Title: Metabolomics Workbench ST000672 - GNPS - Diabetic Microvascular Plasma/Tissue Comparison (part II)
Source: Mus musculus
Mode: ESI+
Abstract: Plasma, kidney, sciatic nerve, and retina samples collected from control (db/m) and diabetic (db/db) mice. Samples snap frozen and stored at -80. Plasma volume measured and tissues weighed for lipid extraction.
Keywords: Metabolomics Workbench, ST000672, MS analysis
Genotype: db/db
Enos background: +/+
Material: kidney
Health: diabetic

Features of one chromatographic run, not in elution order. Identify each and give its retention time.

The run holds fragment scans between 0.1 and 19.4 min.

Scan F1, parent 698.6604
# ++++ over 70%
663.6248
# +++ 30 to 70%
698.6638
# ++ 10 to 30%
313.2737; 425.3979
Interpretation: Level 3: DG 16:0_24:0 | C43H84O5 | [M+NH4]+. RT = 9.6 min.
Peak assignments: 698.6638 precursor; 663.6248 C43H83O4+ (H2O + NH3 lost); 425.3979 C27H53O3+; 313.2737 C19H37O3+

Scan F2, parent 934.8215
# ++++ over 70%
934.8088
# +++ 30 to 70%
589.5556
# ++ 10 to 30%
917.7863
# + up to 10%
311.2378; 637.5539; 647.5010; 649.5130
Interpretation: C61H108NO5+; most likely C61H104O5 as [M+NH4]+. No structure assigned. Estimated probability 0.97. RT = 10.7 min.
Peak assignments: 637.5539 C43H73O3+; 589.5556 C39H73O3+

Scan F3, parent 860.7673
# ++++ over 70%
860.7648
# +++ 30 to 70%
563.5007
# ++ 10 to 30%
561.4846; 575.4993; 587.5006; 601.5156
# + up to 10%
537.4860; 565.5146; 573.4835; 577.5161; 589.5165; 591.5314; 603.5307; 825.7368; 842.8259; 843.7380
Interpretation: Composition C54H102NO6+; not identified further. Estimated probability 1.00. RT = 10.3 min.
Peak assignments: 860.7648 precursor; 825.7368 C54H97O5+ (H2O + NH3 lost); 601.5156 C39H69O4+; 589.5165 C38H69O4+; 587.5006 C38H67O4+; 577.5161 C37H69O4+; 563.5007 C36H67O4+; 561.4846 C36H65O4+; 537.4860 C34H65O4+

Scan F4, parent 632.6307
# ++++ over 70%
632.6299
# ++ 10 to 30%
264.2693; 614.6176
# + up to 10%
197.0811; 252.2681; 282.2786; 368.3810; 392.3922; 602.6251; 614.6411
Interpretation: Fragments are those of a ceramide. Mass fits Cer 18:1;O2/24:0, C42H83NO3, as [M+H-H2O]+. Double-bond positions are not determined. RT = 9.9 min.
Peak assignments: 632.6299 precursor; 602.6251 C41H80NO+ (CH2O lost); 282.2786 C18H36NO+; 264.2693 C18H34N+; 252.2681 C17H34N+

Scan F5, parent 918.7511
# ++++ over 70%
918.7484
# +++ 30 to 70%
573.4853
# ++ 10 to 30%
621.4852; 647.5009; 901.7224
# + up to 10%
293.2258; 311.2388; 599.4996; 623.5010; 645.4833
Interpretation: Composition C59H100NO6+; not identified further. Estimated probability 0.99. RT = 9.8 min.
Peak assignments: 918.7484 precursor; 647.5009 C43H67O4+; 623.5010 C41H67O4+; 621.4852 C41H65O4+; 573.4853 C37H65O4+; 311.2388 C22H31O+

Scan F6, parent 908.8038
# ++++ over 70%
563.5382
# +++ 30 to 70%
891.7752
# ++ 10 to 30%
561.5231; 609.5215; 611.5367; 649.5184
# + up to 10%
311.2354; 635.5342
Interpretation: C59H106NO5+; most likely C59H102O5 as [M+NH4]+. No structure assigned. Class: Glycerolipids. Estimated probability 0.90. RT = 10.6 min.
Peak assignments: 891.7752 C59H103O5+ (NH3 lost); 611.5367 C41H71O3+; 609.5215 C41H69O3+; 563.5382 C37H71O3+; 561.5231 C37H69O3+; 311.2354 C22H31O+

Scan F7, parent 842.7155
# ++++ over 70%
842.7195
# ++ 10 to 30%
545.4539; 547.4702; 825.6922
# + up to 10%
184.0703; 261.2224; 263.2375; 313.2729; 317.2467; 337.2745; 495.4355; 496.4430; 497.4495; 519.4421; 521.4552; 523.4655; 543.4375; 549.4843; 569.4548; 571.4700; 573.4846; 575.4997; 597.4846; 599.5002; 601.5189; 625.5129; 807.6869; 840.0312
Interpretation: C53H96NO6+; most likely C53H92O6 as [M+NH4]+. No structure assigned. Estimated probability 0.99. RT = 9.8 min.
Peak assignments: 842.7195 precursor; 825.6922 C53H93O6+ (NH3 lost); 807.6869 C53H91O5+ (H2O + NH3 lost); 601.5189 C39H69O4+; 599.5002 C39H67O4+; 597.4846 C39H65O4+; 573.4846 C37H65O4+; 571.4700 C37H63O4+; 569.4548 C37H61O4+; 547.4702 C35H63O4+; 545.4539 C35H61O4+; 543.4375 C35H59O4+; 521.4552 C33H61O4+; 337.2745 C21H37O3+; 313.2729 C19H37O3+; 263.2375 C18H31O+; 261.2224 C18H29O+

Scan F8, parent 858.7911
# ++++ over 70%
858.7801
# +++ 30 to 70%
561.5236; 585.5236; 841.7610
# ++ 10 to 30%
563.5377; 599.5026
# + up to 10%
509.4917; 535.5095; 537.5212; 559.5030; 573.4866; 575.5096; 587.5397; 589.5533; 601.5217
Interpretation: Ion formula probably C55H104NO5+. RT = 10.6 min.
Peak assignments: 841.7610 C55H101O5+ (NH3 lost); 589.5533 C39H73O3+; 587.5397 C39H71O3+; 585.5236 C39H69O3+; 573.4866 C37H65O4+; 563.5377 C37H71O3+; 561.5236 C37H69O3+; 537.5212 C35H69O3+; 535.5095 C35H67O3+

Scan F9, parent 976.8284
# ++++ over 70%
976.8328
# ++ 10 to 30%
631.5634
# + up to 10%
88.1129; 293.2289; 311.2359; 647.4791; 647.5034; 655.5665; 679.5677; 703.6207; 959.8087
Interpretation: Level 3: TG 60:8 | C63H106O6 | [M+NH4]+. Sum composition; the individual chains are not resolved. RT = 10.6 min.
Peak assignments: 976.8328 precursor; 959.8087 C63H107O6+ (NH3 lost); 703.6207 C45H83O5+; 679.5677 C45H75O4+; 647.5034 C43H67O4+; 631.5634 C41H75O4+; 311.2359 C22H31O+; 88.1129 C5H14N+

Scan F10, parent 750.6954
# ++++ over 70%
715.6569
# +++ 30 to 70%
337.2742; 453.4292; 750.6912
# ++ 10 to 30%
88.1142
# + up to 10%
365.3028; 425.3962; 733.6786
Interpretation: Composition C47H92NO5+; not identified further. Estimated probability 1.00. RT = 9.7 min.
Peak assignments: 750.6912 precursor; 715.6569 C47H87O4+ (H2O + NH3 lost); 453.4292 C29H57O3+; 365.3028 C23H41O3+; 337.2742 C21H37O3+

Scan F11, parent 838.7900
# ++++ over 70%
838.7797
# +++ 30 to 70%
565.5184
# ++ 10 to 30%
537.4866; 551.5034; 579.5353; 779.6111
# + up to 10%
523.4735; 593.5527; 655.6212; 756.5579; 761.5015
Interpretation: Ion formula probably C52H104NO6+. RT = 10.7 min.
Peak assignments: 838.7797 precursor; 655.6212 C41H83O5+; 593.5527 C38H73O4+; 579.5353 C37H71O4+; 565.5184 C36H69O4+; 551.5034 C35H67O4+; 537.4866 C34H65O4+

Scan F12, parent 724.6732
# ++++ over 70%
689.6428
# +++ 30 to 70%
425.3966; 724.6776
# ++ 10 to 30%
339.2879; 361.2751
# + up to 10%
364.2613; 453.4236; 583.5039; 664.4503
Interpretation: C45H90NO5+; most likely C45H86O5 as [M+NH4]+. No structure assigned. Estimated probability 0.97. RT = 9.7 min.
Peak assignments: 724.6776 precursor; 689.6428 C45H85O4+ (H2O + NH3 lost); 425.3966 C27H53O3+; 361.2751 C23H37O3+; 339.2879 C21H39O3+

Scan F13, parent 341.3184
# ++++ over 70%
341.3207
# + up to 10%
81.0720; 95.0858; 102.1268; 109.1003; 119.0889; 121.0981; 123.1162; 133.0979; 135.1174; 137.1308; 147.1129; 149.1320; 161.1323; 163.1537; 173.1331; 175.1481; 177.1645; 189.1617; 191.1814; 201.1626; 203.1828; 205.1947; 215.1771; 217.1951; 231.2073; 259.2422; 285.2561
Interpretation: Composition C25H41+; not identified further. Estimated probability 1.00. RT = 9.5 min.
Peak assignments: 341.3207 precursor; 285.2561 C21H33+ (C4H8 lost); 259.2422 C19H31+ (C6H10 lost); 217.1951 C16H25+; 205.1947 C15H25+; 201.1626 C15H21+; 177.1645 C13H21+; 175.1481 C13H19+; 173.1331 C13H17+; 161.1323 C12H17+; 149.1320 C11H17+; 135.1174 C10H15+; 123.1162 C9H15+; 109.1003 C8H13+; 95.0858 C7H11+

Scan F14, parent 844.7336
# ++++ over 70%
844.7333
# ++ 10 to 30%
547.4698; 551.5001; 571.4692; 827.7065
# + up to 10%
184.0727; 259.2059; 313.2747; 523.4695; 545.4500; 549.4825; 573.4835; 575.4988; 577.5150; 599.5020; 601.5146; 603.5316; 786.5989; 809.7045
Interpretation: Composition C53H98NO6+; not identified further. Estimated probability 1.00. RT = 10.0 min.
Peak assignments: 844.7333 precursor; 809.7045 C53H93O5+ (H2O + NH3 lost); 603.5316 C39H71O4+; 599.5020 C39H67O4+; 571.4692 C37H63O4+; 551.5001 C35H67O4+; 547.4698 C35H63O4+; 523.4695 C33H63O4+; 313.2747 C19H37O3+

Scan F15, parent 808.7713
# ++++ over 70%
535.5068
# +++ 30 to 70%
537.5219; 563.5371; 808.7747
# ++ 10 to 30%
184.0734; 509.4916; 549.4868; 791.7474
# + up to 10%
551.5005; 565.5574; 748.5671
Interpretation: C51H102NO5+; most likely C51H98O5 as [M+NH4]+. No structure assigned. Estimated probability 0.99. RT = 10.7 min.
Peak assignments: 808.7747 precursor; 791.7474 C51H99O5+ (NH3 lost); 565.5574 C37H73O3+; 563.5371 C37H71O3+; 537.5219 C35H69O3+; 535.5068 C35H67O3+; 509.4916 C33H65O3+; 184.0734 C9H12O4+•

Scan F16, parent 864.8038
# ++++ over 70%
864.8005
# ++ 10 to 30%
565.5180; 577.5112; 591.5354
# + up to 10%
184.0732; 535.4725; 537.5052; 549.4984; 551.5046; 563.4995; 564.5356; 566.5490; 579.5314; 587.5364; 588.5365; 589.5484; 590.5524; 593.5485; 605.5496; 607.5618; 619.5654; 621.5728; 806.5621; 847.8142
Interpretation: Composition C54H106NO6+; not identified further. Class: Glycerolipids. Estimated probability 1.00. RT = 10.7 min.
Peak assignments: 864.8005 precursor; 619.5654 C40H75O4+; 605.5496 C39H73O4+; 593.5485 C38H73O4+; 591.5354 C38H71O4+; 590.5524 C38H72NO3+; 579.5314 C37H71O4+; 577.5112 C36H67NO4+•; 566.5490 C36H72NO3+; 565.5180 C36H69O4+; 564.5356 C36H70NO3+; 551.5046 C35H67O4+

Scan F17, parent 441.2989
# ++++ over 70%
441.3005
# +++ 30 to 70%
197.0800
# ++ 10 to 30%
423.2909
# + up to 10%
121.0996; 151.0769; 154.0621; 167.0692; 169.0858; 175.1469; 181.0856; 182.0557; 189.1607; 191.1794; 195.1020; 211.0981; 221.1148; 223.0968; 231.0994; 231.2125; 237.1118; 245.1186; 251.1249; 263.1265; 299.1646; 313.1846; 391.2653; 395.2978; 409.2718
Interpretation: Ion formula probably C28H41O4+. Estimated probability 0.53. RT = 9.4 min.
Peak assignments: 441.3005 precursor; 423.2909 C28H39O3+ (H2O lost); 409.2718 C27H37O3+ (CH4O lost); 395.2978 C27H39O2+ (CH2O2 lost); 391.2653 C27H35O2+ (CH6O2 lost); 299.1646 C19H23O3+; 263.1265 C15H19O4+; 237.1118 C13H17O4+; 231.2125 C17H27+; 223.0968 C12H15O4+; 211.0981 C11H15O4+; 197.0800 C10H13O4+; 195.1020 C11H15O3+; 181.0856 C10H13O3+

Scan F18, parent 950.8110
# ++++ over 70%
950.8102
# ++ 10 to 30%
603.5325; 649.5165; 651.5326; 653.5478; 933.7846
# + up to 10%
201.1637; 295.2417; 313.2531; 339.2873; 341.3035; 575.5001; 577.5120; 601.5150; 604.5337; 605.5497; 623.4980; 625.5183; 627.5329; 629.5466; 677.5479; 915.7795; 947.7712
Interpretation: Formula only (level 4): ion C61H108NO6+; adduct uncertain. RT = 10.4 min.
Peak assignments: 950.8102 precursor; 915.7795 C61H103O5+ (H2O + NH3 lost); 677.5479 C45H73O4+; 653.5478 C43H73O4+; 651.5326 C43H71O4+; 649.5165 C43H69O4+; 629.5466 C41H73O4+; 625.5183 C41H69O4+; 605.5497 C39H73O4+; 603.5325 C39H71O4+; 575.5001 C37H67O4+; 341.3035 C21H41O3+; 339.2873 C21H39O3+; 313.2531 C22H33O+; 295.2417 C22H31+

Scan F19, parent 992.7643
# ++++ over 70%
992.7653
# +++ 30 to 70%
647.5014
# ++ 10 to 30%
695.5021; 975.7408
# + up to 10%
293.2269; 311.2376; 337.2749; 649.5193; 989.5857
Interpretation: Lipid: TG 62:14 (C65H98O6, [M+NH4]+). Sum composition; the individual chains are not resolved. RT = 9.8 min.
Peak assignments: 992.7653 precursor; 975.7408 C65H99O6+ (NH3 lost); 695.5021 C47H67O4+; 649.5193 C43H69O4+; 647.5014 C43H67O4+; 337.2749 C21H37O3+; 311.2376 C22H31O+; 293.2269 C22H29+

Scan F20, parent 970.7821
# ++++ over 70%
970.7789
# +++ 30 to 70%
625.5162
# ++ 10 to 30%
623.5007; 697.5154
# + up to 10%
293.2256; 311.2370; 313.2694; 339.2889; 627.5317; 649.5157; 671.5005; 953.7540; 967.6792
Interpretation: Lipid: TG 60:11 (C63H100O6, [M+NH4]+). RT = 10.1 min.
Peak assignments: 970.7789 precursor; 953.7540 C63H101O6+ (NH3 lost); 697.5154 C47H69O4+; 671.5005 C45H67O4+; 649.5157 C43H69O4+; 625.5162 C41H69O4+; 623.5007 C41H67O4+; 311.2370 C22H31O+

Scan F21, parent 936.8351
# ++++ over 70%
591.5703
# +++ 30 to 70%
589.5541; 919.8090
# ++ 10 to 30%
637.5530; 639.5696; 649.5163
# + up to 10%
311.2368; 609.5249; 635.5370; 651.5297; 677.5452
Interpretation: C61H110NO5+; most likely C61H106O5 as [M+NH4]+. No structure assigned. Class: Glycerolipids. Estimated probability 0.94. RT = 10.8 min.
Peak assignments: 919.8090 C61H107O5+ (NH3 lost); 639.5696 C43H75O3+; 637.5530 C43H73O3+; 635.5370 C43H71O3+; 609.5249 C41H69O3+; 591.5703 C39H75O3+; 589.5541 C39H73O3+; 311.2368 C22H31O+

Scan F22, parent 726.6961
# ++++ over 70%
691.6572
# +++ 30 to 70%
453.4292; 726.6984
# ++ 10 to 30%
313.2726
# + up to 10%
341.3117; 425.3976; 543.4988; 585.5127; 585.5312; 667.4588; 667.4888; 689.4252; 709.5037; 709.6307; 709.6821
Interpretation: DG 16:0_26:0, C45H88O5, [M+NH4]+; diacylglycerol by its class-specific fragments. The spectrum gives chain length, not branching or attachment site. RT = 9.9 min.
Peak assignments: 726.6984 precursor; 691.6572 C45H87O4+ (H2O + NH3 lost); 543.4988 C33H67O5+; 453.4292 C29H57O3+; 425.3976 C27H53O3+; 313.2726 C19H37O3+
